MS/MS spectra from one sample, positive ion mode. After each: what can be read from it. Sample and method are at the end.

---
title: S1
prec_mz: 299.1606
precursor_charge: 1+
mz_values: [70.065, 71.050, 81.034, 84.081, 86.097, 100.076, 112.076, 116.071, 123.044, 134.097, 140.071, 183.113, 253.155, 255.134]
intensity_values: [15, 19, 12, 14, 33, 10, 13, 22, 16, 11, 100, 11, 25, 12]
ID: Likely formula C14H22N2O5 ([M+H]+, ion C14H23N2O5+). Confidence 0.93. RT = 166 s.
Assigned peaks: 70.065 = C4H8N+ | 71.050 = C4H7O+ | 81.034 = C5H5O+ | 84.081 = C5H10N+ | 86.097 = C5H12N+ | 100.076 = C5H10NO+ loss of C9H13NO4 | 112.076 = C6H10NO+ loss of C8H13NO4 | 116.071 = C5H10NO2+ loss of C9H13NO3 | 123.044 = C7H7O2+ loss of C7H16N2O3 | 134.097 = C9H12N+ loss of C5H11NO5 | 140.071 = C7H10NO2+ loss of C7H13NO3 | 183.113 = C9H15N2O2+ loss of C5H8O3 | 253.155 = C13H21N2O3+ loss of CH2O2 | 255.134 = C12H19N2O4+ loss of C2H4O

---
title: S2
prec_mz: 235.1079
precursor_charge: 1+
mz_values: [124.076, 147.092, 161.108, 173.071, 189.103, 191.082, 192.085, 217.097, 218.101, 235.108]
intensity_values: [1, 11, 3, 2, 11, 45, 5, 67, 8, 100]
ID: Ion formula C12H15N2O3+; adduct and structure open. Confidence 1.00. RT = 166 s.
Assigned peaks: 147.092 = C9H11N2+ loss of C3H4O3 | 161.108 = C10H13N2+ loss of C2H2O3 | 189.103 = C11H13N2O+ loss of CH2O2 | 191.082 = C10H11N2O2+ loss of C2H4O | 217.097 = C12H13N2O2+ loss of H2O | 235.108 = C12H15N2O3+ precursor

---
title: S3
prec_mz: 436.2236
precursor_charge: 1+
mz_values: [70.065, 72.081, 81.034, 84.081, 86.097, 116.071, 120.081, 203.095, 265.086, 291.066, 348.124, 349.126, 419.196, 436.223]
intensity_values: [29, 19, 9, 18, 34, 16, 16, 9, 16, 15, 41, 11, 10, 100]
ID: Likely formula C25H29N3O4 ([M+H]+, ion C25H30N3O4+). Confidence 0.87. RT = 166 s.
Assigned peaks: 70.065 = C4H8N+ | 72.081 = C4H10N+ | 81.034 = C5H5O+ | 84.081 = C5H10N+ | 86.097 = C5H12N+ | 116.071 = C5H10NO2+ | 120.081 = C8H10N+ | 203.095 = C12H13NO2+• | 265.086 = C17H13O3+ loss of C8H17N3O | 291.066 = C18H11O4+ loss of C7H19N3 | 348.124 = C21H18NO4+ loss of C4H12N2 | 419.196 = C25H27N2O4+ loss of NH3 | 436.223 = C25H30N3O4+ precursor
Candidates for C25H29N3O4 [M+H]+, with the chance of each: Cadabicine, O=C1C=Cc2ccc(O)c(c2)Oc2ccc(cc2)C=CC(=O)NCCCNCCCCN1 (0.22) | O=C1C=Cc2ccc(cc2)Oc2cc(ccc2O)C=CC(=O)NCCCNCCCCN1 (in silico) (0.06) | other (0.72)

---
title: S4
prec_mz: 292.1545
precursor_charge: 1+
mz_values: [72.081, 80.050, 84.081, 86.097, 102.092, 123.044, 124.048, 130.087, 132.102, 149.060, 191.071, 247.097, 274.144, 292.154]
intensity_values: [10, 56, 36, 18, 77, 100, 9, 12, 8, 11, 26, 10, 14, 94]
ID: Ion formula C16H22NO4+; adduct and structure open. Confidence 0.98. RT = 166 s.
Assigned peaks: 72.081 = C4H10N+ | 80.050 = C5H6N+ | 84.081 = C5H10N+ | 86.097 = C5H12N+ | 102.092 = C5H12NO+ loss of C11H10O3 | 123.044 = C7H7O2+ loss of C9H15NO2 | 130.087 = C6H12NO2+ loss of C10H10O2 | 132.102 = C6H14NO2+ loss of C10H8O2 | 149.060 = C9H9O2+ loss of C7H13NO2 | 191.071 = C11H11O3+ loss of C5H11NO | 247.097 = C14H15O4+ loss of C2H7N | 274.144 = C16H20NO3+ loss of H2O | 292.154 = C16H22NO4+ precursor

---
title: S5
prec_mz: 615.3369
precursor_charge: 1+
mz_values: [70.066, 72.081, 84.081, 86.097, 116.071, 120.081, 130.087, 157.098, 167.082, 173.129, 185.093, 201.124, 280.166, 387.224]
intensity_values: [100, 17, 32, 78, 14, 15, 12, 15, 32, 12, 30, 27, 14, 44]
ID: Likely formula C27H46N6O10 ([M+H]+, ion C27H47N6O10+). Confidence 0.95. RT = 167 s.
Assigned peaks: 70.066 = C4H8N+ | 72.081 = C4H10N+ | 84.081 = C5H10N+ | 86.097 = C5H12N+ | 116.071 = C5H10NO2+ | 120.081 = C8H10N+ | 130.087 = C6H12NO2+ | 157.098 = C7H13N2O2+ | 167.082 = C8H11N2O2+ | 173.129 = C8H17N2O2+ | 185.093 = C8H13N2O3+ | 201.124 = C9H17N2O3+ | 280.166 = C14H22N3O3+

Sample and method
Source: Homo sapiens
MS platform: Q Exactive
Preparation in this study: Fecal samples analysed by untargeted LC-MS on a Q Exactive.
Clinical group: inflammatory bowel disease
Material: feces
Project: IBD Stool Samples Metabolomics
Keywords: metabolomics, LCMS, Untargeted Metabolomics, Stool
